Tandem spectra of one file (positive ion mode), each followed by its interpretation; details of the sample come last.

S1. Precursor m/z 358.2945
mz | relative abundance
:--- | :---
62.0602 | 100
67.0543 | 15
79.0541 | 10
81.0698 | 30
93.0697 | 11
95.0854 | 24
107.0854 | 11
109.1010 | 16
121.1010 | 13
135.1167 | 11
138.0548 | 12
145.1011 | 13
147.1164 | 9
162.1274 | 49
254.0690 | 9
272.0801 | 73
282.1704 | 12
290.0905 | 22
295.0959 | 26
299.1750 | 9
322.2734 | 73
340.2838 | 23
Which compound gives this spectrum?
Composition C20H40NO4+; not identified further. Confidence 0.99. RT = 5.1 min

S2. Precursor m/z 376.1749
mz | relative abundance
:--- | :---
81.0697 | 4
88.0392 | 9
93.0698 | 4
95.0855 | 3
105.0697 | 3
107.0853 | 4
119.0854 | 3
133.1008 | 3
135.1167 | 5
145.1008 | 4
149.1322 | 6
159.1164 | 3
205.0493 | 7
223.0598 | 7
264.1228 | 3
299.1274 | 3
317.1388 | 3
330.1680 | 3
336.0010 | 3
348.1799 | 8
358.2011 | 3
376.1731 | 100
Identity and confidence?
Likely formula C20H25NO6 ([M+H]+, ion C20H26NO6+). Confidence 0.84. RT = 5.1 min

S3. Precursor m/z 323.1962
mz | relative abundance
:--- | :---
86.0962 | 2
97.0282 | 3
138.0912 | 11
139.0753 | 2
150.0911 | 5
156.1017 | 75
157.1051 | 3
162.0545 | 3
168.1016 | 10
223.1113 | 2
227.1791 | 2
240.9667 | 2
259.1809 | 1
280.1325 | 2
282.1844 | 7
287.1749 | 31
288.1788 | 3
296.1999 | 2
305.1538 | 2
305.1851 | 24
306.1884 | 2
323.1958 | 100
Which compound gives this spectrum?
Tentative composition C17H27N2O4+. Confidence 0.82. RT = 5.1 min

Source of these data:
Sample origin: Alternaria
Mass spectrometer: Q Exactive
Time: 3 weeks
Extract: ethyl acetate
Method: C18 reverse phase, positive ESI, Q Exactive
Material: fungal culture extract
Project: Chemical and Genetic Fungal Diversity
MassIVE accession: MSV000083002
